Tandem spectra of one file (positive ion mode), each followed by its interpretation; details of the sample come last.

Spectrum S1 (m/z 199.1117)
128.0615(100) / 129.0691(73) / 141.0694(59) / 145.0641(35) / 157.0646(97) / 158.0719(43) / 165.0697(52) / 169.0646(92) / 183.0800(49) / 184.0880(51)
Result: Composition C14H15O+; not identified further. Confidence 1.00. Elutes at 320 s.
Peak formulas, by exact mass: m/z 184.0880 C13H12O+•; m/z 183.0800 C13H11O+ (loss of CH4); m/z 169.0646 C12H9O+ (loss of C2H6); m/z 165.0697 C13H9+ (loss of CH6O); m/z 158.0719 C11H10O+•; m/z 157.0646 C11H9O+ (loss of C3H6); m/z 145.0641 C10H9O+ (loss of C4H6); m/z 141.0694 C11H9+ (loss of C3H6O); m/z 129.0691 C10H9+ (loss of C4H6O); m/z 128.0615 C10H8+•

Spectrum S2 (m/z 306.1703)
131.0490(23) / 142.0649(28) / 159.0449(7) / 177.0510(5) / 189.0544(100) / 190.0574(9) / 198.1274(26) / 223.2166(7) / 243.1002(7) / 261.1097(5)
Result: Composition C17H24NO4+; not identified further. Confidence 1.00. Elutes at 324 s.
Peak formulas, by exact mass: m/z 243.1002 C15H15O3+ (loss of C2H9NO); m/z 198.1274 C14H16N+; m/z 189.0544 C11H9O3+; m/z 131.0490 C9H7O+

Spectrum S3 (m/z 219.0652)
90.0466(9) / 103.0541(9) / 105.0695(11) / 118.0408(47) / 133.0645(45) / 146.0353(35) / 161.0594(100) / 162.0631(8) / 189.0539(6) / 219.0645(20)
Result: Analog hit: Anhydrobrazilic Acid | COc1ccc2c(=O)c(CC(=O)O)coc2c1 | [M+H]+ | delta -15.9949 | -O. Formula C12H10O4, [M+H]+. Reads as one oxygen fewer (a deoxy form). The scaffold is a hypothesis. Elutes at 339 s.
Peak formulas, by exact mass: m/z 219.0645 precursor; m/z 189.0539 C11H9O3+ (loss of CH2O); m/z 161.0594 C10H9O2+ (loss of C2H2O2); m/z 146.0353 C9H6O2+•; m/z 133.0645 C9H9O+ (loss of C3H2O3); m/z 118.0408 C8H6O+•; m/z 105.0695 C8H9+; m/z 103.0541 C8H7+

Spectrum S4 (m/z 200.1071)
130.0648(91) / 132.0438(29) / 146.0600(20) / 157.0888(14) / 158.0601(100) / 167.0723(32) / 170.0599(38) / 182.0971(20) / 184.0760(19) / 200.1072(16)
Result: Ion C13H14NO+, likely [M+H]+ of C13H13NO; structure open. Confidence 0.72. Elutes at 328 s.
Possible structures for C13H13NO [M+H]+ (probability): 3-(3'-Methyl-2'-butenylidene)-2-indolinone, CC(C)=CC=C1C(=O)Nc2ccccc21 (18%); 2-(3-methylbut-2-enylidene)-1H-indol-3-one, CC(C)=CC=C1Nc2ccccc2C1=O (14%); 7,7-dimethyl-1H-pyrano[2,3-g]indole, CC1(C)C=Cc2c(ccc3cc[nH]c23)O1 (6%); not listed (62%)
Peak formulas, by exact mass: m/z 200.1072 precursor; m/z 184.0760 C12H10NO+ (loss of CH4); m/z 182.0971 C13H12N+ (loss of H2O); m/z 170.0599 C11H8NO+ (loss of C2H6); m/z 167.0723 C12H9N+•; m/z 158.0601 C10H8NO+ (loss of C3H6); m/z 157.0888 C11H11N+•; m/z 146.0600 C9H8NO+ (loss of C4H6); m/z 132.0438 C8H6NO+ (loss of C5H8); m/z 130.0648 C9H8N+ (loss of C4H6O)

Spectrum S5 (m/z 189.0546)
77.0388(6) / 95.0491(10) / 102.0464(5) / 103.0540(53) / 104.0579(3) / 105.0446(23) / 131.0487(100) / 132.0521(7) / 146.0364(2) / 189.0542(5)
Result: Composition C11H9O3+; not identified further. Confidence 0.99. Elutes at 316 s.
Peak formulas, by exact mass: m/z 189.0542 precursor; m/z 131.0487 C9H7O+ (loss of C2H2O2); m/z 103.0540 C8H7+ (loss of C3H2O3); m/z 77.0388 C6H5+

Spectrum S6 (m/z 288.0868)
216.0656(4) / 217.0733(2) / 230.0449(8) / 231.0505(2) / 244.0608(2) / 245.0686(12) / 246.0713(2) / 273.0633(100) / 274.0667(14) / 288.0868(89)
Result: Ion C15H14NO5+, likely [M+H]+ of C15H13NO5; structure open. Confidence 1.00. Elutes at 310 s.
Peak formulas, by exact mass: m/z 288.0868 precursor; m/z 273.0633 C14H11NO5+•; m/z 245.0686 C13H11NO4+•; m/z 230.0449 C12H8NO4+ (loss of C3H6O); m/z 216.0656 C12H10NO3+ (loss of C3H4O2)

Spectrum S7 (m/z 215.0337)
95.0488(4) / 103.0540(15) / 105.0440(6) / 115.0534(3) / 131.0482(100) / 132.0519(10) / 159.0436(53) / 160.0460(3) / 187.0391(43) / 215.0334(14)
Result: Composition C12H7O4+; not identified further. Confidence 1.00. Elutes at 335 s.
Peak formulas, by exact mass: m/z 215.0334 precursor; m/z 187.0391 C11H7O3+ (loss of CO); m/z 159.0436 C10H7O2+ (loss of C2O2); m/z 131.0482 C9H7O+ (loss of C3O3)

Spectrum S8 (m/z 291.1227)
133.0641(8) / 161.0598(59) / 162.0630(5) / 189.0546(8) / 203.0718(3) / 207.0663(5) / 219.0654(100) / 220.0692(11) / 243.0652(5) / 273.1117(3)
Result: Ion C16H19O5+, likely [M+H]+ of C16H18O5; structure open. Confidence 0.84. Elutes at 318 s.
Possible structures (probability): Isosibiricin, COc1cc(OC)c2ccc(=O)oc2c1CC(=O)C(C)C as [M+H]+ (10%); Sibiricin, COc1cc(OC)c2ccc(=O)oc2c1CC1OC1(C)C as [M+H]+ (4%); Isomexoticin, COc1cc(OC)c2ccc(=O)oc2c1CC(O)C(C)(C)O as [M+H-H2O]+ (3%); not listed (83%)
Peak formulas, by exact mass: m/z 243.0652 C14H11O4+ (loss of C2H8O); m/z 219.0654 C12H11O4+ (loss of C4H8O); m/z 189.0546 C11H9O3+; m/z 161.0598 C10H9O2+; m/z 133.0641 C9H9O+

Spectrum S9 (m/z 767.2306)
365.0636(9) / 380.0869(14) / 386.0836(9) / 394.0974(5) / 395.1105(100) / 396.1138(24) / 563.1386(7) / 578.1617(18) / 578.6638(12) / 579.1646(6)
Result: Composition C40H40NaO14+; not identified further. Confidence 1.00. Elutes at 363 s.

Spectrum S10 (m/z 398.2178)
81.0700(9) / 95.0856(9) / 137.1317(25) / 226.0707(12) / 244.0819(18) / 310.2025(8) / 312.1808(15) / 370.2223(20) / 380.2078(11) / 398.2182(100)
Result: Composition C20H32NO7+; not identified further. Confidence 0.91. Elutes at 326 s.
Peak formulas, by exact mass: m/z 398.2182 precursor; m/z 380.2078 C20H30NO6+ (loss of H2O); m/z 370.2223 C19H32NO6+ (loss of CO); m/z 312.1808 C16H26NO5+ (loss of C4H6O2); m/z 244.0819 C10H14NO6+; m/z 226.0707 C10H12NO5+; m/z 137.1317 C10H17+; m/z 95.0856 C7H11+; m/z 81.0700 C6H9+

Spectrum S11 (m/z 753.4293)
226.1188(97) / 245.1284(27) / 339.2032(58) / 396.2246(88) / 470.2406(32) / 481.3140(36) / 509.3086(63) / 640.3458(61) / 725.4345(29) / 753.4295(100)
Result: Ion C38H57N8O8+, likely [M+H]+ of C38H56N8O8; structure open. Class: Carboxylic acids and derivatives. Confidence 0.97. Elutes at 314 s.
Peak formulas, by exact mass: m/z 753.4295 precursor; m/z 725.4345 C37H57N8O7+ (loss of CO); m/z 396.2246 C18H30N5O5+; m/z 245.1284 C14H17N2O2+; m/z 226.1188 C10H16N3O3+

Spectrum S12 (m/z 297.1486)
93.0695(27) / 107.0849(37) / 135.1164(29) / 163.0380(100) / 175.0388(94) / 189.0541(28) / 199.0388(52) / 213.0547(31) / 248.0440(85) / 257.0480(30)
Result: Composition C19H21O3+; not identified further. Confidence 1.00. Elutes at 357 s.
Peak formulas, by exact mass: m/z 213.0547 C13H9O3+ (loss of C6H12); m/z 199.0388 C12H7O3+ (loss of C7H14); m/z 189.0541 C11H9O3+; m/z 175.0388 C10H7O3+; m/z 163.0380 C9H7O3+; m/z 135.1164 C10H15+; m/z 107.0849 C8H11+; m/z 93.0695 C7H9+

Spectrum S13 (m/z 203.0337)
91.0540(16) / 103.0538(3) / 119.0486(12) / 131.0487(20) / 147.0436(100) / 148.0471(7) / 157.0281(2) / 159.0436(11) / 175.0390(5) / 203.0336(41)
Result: Composition C11H7O4+; not identified further. Class: Coumarins and derivatives. Confidence 1.00. Elutes at 334 s.
Peak formulas, by exact mass: m/z 203.0336 precursor; m/z 175.0390 C10H7O3+ (loss of CO); m/z 159.0436 C10H7O2+ (loss of CO2); m/z 147.0436 C9H7O2+ (loss of C2O2); m/z 131.0487 C9H7O+ (loss of C2O3); m/z 119.0486 C8H7O+ (loss of C3O3)

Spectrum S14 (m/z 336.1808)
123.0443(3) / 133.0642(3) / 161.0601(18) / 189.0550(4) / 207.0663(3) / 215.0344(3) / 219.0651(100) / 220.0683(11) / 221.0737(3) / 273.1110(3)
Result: Composition C18H26NO5+; not identified further. Confidence 0.99. Elutes at 339 s.
Possible structures for C18H22O5 [M+NH4]+ (probability): C=C(C)C(Cc1c(OC)cc(OC)c2ccc(=O)oc12)OCC (in silico) (13%); not listed (87%)
Peak formulas, by exact mass: m/z 219.0651 C12H11O4+; m/z 161.0601 C10H9O2+

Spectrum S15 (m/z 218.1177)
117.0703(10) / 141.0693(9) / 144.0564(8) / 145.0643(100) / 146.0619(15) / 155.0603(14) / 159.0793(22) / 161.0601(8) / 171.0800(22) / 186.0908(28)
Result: Ion C13H16NO2+, likely [M+H]+ of C13H15NO2; structure open. Confidence 0.81. Elutes at 319 s.
Peak formulas, by exact mass: m/z 186.0908 C12H12NO+ (loss of CH4O); m/z 171.0800 C12H11O+ (loss of CH5NO); m/z 161.0601 C10H9O2+ (loss of C3H7N); m/z 159.0793 C11H11O+ (loss of C2H5NO); m/z 145.0643 C10H9O+ (loss of C3H7NO); m/z 141.0693 C11H9+ (loss of C2H7NO2); m/z 117.0703 C9H9+

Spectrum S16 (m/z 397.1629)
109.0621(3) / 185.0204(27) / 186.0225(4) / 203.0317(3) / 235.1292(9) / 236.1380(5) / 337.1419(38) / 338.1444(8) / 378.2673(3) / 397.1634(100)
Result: Ion C21H26NaO6+, likely [M+Na]+ of C21H26O6; structure open. Confidence 0.95. Elutes at 352 s.
Possible structures for C21H26O6 [M+Na]+ (probability): CC(=O)OC(C)(C)C(O)CCC(C)=CCOc1ccc2ccc(=O)oc2c1 (in silico) (10%); CC(=O)OC(CCC(C)=CCOc1ccc2ccc(=O)oc2c1)C(C)(C)O (in silico) (9%); not listed (81%)
Peak formulas, by exact mass: m/z 397.1634 precursor; m/z 235.1292 C12H20NaO3+; m/z 203.0317 C9H8NaO4+; m/z 185.0204 C9H6NaO3+; m/z 109.0621 C5H10NaO+

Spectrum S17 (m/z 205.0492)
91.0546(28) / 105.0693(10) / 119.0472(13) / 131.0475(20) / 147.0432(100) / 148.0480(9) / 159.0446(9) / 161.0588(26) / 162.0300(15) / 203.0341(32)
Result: Composition C11H9O4+; not identified further. Confidence 0.99. Elutes at 343 s.
Possible structures for C11H8O4 [M+H]+ (probability): Cc1cc(=O)oc2cc3c(cc12)OCO3 (13%); not listed (87%)
Peak formulas, by exact mass: m/z 162.0300 C9H6O3+•; m/z 161.0588 C10H9O2+ (loss of CO2); m/z 159.0446 C10H7O2+ (loss of CH2O2); m/z 147.0432 C9H7O2+ (loss of C2H2O2); m/z 105.0693 C8H9+ (loss of C3O4); m/z 91.0546 C7H7+

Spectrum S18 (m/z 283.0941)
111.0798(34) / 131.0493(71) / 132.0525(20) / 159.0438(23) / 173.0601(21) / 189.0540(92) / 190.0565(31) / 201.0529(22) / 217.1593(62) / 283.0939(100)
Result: Ion C15H16NaO4+, likely [M+Na]+ of C15H16O4; structure open. Confidence 0.98. Elutes at 317 s.
Possible structures for C15H16O4 [M+Na]+ (probability): Auraptenol, C=C(C)C(O)Cc1c(OC)ccc2ccc(=O)oc12 (9%); Meranzin, COc1ccc2ccc(=O)oc2c1CC1OC1(C)C (9%); not listed (82%)
Peak formulas, by exact mass: m/z 283.0939 precursor; m/z 201.0529 C10H10NaO3+ (loss of C5H6O); m/z 189.0540 C11H9O3+ (loss of C4H7NaO); m/z 173.0601 C11H9O2+; m/z 159.0438 C10H7O2+; m/z 131.0493 C9H7O+; m/z 111.0798 C7H11O+

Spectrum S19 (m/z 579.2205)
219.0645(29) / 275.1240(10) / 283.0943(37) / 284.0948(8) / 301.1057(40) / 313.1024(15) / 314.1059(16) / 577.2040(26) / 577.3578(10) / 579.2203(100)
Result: Composition C30H36NaO10+; not identified further. Confidence 0.94. Elutes at 338 s.
Peak formulas, by exact mass: m/z 579.2203 precursor; m/z 301.1057 C17H17O5+; m/z 283.0943 C15H16NaO4+; m/z 275.1240 C14H20NaO4+; m/z 219.0645 C12H11O4+

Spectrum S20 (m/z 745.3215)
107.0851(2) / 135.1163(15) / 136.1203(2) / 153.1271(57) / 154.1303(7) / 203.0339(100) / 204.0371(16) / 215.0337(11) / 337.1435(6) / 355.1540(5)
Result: Composition C42H49O12+; not identified further. Class: Coumarins and derivatives. Confidence 1.00. Elutes at 334 s.
Possible structures for C21H24O6 [2M+H]+ (probability): 6',7'-Dihydroxybergamottin, CC(=CCOc1c2ccoc2cc2oc(=O)ccc12)CCC(O)C(C)(C)O (30%); CC(=CCOc1c2occc2cc2ccc(=O)oc12)CCC(O)C(C)(C)O (28%); not listed (42%)
Peak formulas, by exact mass: m/z 355.1540 C21H23O5+; m/z 337.1435 C21H21O4+; m/z 215.0337 C12H7O4+; m/z 203.0339 C11H7O4+; m/z 153.1271 C10H17O+; m/z 135.1163 C10H15+

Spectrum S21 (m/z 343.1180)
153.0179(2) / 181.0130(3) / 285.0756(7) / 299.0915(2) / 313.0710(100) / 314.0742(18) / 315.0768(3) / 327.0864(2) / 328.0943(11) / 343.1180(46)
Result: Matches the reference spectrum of 6-Demethoxytangeretin. Formula C19H18O6, ion [M+H]+, structure c1c(-c2ccc(OC)cc2)oc2c(OC)c(OC)cc(OC)c2c1=O. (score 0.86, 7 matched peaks). Elutes at 330 s.
Peak formulas, by exact mass: m/z 343.1180 precursor; m/z 328.0943 C18H16O6+•; m/z 327.0864 C18H15O6+ (loss of CH4); m/z 313.0710 C17H13O6+ (loss of C2H6); m/z 299.0915 C17H15O5+ (loss of C2H4O); m/z 285.0756 C16H13O5+ (loss of C3H6O); m/z 181.0130 C8H5O5+; m/z 153.0179 C7H5O4+

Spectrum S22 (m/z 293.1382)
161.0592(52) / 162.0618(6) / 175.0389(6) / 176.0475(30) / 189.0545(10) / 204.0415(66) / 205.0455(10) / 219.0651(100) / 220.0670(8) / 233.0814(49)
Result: Ion C16H21O5+, likely [M+H]+ of C16H20O5; structure open. Confidence 0.99. Elutes at 327 s.
Peak formulas, by exact mass: m/z 233.0814 C13H13O4+ (loss of C3H8O); m/z 219.0651 C12H11O4+ (loss of C4H10O); m/z 204.0415 C11H8O4+•; m/z 189.0545 C11H9O3+; m/z 176.0475 C10H8O3+•; m/z 175.0389 C10H7O3+; m/z 161.0592 C10H9O2+

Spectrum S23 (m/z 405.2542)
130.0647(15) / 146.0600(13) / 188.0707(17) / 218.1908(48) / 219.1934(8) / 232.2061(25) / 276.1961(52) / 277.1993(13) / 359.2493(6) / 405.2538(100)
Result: Ion formula probably C26H33N2O2+. Confidence 0.69. Elutes at 336 s.
Peak formulas, by exact mass: m/z 405.2538 precursor; m/z 276.1961 C17H26NO2+; m/z 232.2061 C16H26N+; m/z 218.1908 C15H24N+; m/z 188.0707 C11H10NO2+; m/z 146.0600 C9H8NO+; m/z 130.0647 C9H8N+

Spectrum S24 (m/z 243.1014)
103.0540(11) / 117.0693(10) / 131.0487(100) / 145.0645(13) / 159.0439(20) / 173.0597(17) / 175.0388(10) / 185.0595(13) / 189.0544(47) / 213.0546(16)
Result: Composition C15H15O3+; not identified further. Confidence 1.00. Elutes at 317 s.
Peak formulas, by exact mass: m/z 213.0546 C13H9O3+ (loss of C2H6); m/z 189.0544 C11H9O3+ (loss of C4H6); m/z 185.0595 C12H9O2+ (loss of C3H6O); m/z 175.0388 C10H7O3+ (loss of C5H8); m/z 173.0597 C11H9O2+ (loss of C4H6O); m/z 159.0439 C10H7O2+ (loss of C5H8O); m/z 145.0645 C10H9O+ (loss of C5H6O2); m/z 131.0487 C9H7O+; m/z 117.0693 C9H9+; m/z 103.0540 C8H7+

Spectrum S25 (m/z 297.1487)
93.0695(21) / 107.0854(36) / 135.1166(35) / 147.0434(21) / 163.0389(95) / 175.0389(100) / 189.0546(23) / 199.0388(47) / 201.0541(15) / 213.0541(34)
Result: Composition C19H21O3+; not identified further. Confidence 1.00. Elutes at 311 s.
Peak formulas, by exact mass: m/z 213.0541 C13H9O3+ (loss of C6H12); m/z 201.0541 C12H9O3+ (loss of C7H12); m/z 199.0388 C12H7O3+ (loss of C7H14); m/z 189.0546 C11H9O3+; m/z 175.0389 C10H7O3+; m/z 163.0389 C9H7O3+; m/z 147.0434 C9H7O2+; m/z 135.1166 C10H15+; m/z 107.0854 C8H11+; m/z 93.0695 C7H9+

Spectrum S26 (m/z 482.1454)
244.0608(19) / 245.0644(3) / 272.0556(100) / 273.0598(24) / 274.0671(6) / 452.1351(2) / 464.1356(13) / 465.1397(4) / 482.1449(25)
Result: Ion C25H24NO9+, likely [M+H]+ of C25H23NO9; structure open. Confidence 0.97. Elutes at 342 s.
Peak formulas, by exact mass: m/z 482.1449 precursor; m/z 272.0556 C14H10NO5+; m/z 244.0608 C13H10NO4+

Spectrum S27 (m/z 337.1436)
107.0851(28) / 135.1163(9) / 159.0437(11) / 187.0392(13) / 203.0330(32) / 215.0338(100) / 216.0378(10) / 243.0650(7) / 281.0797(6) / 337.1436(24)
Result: Composition C21H21O4+; not identified further. Confidence 1.00. Elutes at 334 s.
Peak formulas, by exact mass: m/z 337.1436 precursor; m/z 281.0797 C17H13O4+ (loss of C4H8); m/z 243.0650 C14H11O4+ (loss of C7H10); m/z 215.0338 C12H7O4+; m/z 203.0330 C11H7O4+; m/z 187.0392 C11H7O3+; m/z 159.0437 C10H7O2+; m/z 135.1163 C10H15+; m/z 107.0851 C8H11+

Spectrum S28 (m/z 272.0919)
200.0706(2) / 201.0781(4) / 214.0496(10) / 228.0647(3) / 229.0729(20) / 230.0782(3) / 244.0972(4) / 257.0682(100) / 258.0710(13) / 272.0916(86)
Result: Ion C15H14NO4+, likely [M+H]+ of C15H13NO4; structure open. Confidence 0.98. Elutes at 337 s.
Possible structures for C15H13NO4 [M+H]+ (probability): 6,8-dimethoxy-3-methyl-9H-carbazole-1,4-dione, COc1cc(OC)c2[nH]c3c(c2c1)C(=O)C(C)=CC3=O (10%); 5,7-dimethoxy-3-methyl-9H-carbazole-1,4-dione, COc1cc(OC)c2c3c([nH]c2c1)C(=O)C=C(C)C3=O (7%); 3,6-dimethoxy-2-methyl-9H-carbazole-1,4-dione, COC1=C(C)C(=O)c2[nH]c3ccc(OC)cc3c2C1=O (4%); 8-hydroxy-3,7-dimethoxy-4-methylindeno[1,2-b]pyridin-5-one, COc1cc2c(cc1O)-c1ncc(OC)c(C)c1C2=O (3%); not listed (76%)
Peak formulas, by exact mass: m/z 272.0916 precursor; m/z 257.0682 C14H11NO4+•; m/z 244.0972 C14H14NO3+ (loss of CO); m/z 229.0729 C13H11NO3+•; m/z 214.0496 C12H8NO3+ (loss of C3H6O)

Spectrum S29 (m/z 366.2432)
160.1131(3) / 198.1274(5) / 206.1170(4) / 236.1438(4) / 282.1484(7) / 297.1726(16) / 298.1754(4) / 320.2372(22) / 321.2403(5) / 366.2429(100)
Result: Ion C24H32NO2+, likely [M+H]+ of C24H31NO2; structure open. Confidence 0.91. Elutes at 340 s.
Peak formulas, by exact mass: m/z 366.2429 precursor; m/z 320.2372 C23H30N+ (loss of CH2O2); m/z 297.1726 C19H23NO2+•; m/z 282.1484 C18H20NO2+ (loss of C6H12); m/z 236.1438 C17H18N+; m/z 206.1170 C12H16NO2+; m/z 198.1274 C14H16N+

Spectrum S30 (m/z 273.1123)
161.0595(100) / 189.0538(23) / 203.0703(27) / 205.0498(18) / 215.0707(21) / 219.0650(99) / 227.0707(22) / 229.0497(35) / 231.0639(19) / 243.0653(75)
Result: Composition C16H17O4+; not identified further. Confidence 1.00. Elutes at 318 s.
Peak formulas, by exact mass: m/z 243.0653 C14H11O4+ (loss of C2H6); m/z 231.0639 C13H11O4+ (loss of C3H6); m/z 229.0497 C13H9O4+ (loss of C3H8); m/z 227.0707 C14H11O3+ (loss of C2H6O); m/z 219.0650 C12H11O4+ (loss of C4H6); m/z 215.0707 C13H11O3+ (loss of C3H6O); m/z 205.0498 C11H9O4+ (loss of C5H8); m/z 203.0703 C12H11O3+ (loss of C4H6O); m/z 189.0538 C11H9O3+ (loss of C5H8O); m/z 161.0595 C10H9O2+

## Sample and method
Source given for the study: food metagenome
Mass spectrometer: maXis
Preparation in this study: Standard ethanol extraction; C18 reversed-phase UHPLC; Bruker maXis Impact QTOF, positive polarity data-dependent LC-MS/MS.
Sample metadata: extract: ethanol; method: dilution 1x
Title: GFOP - Food - Plate16 fruit/veg
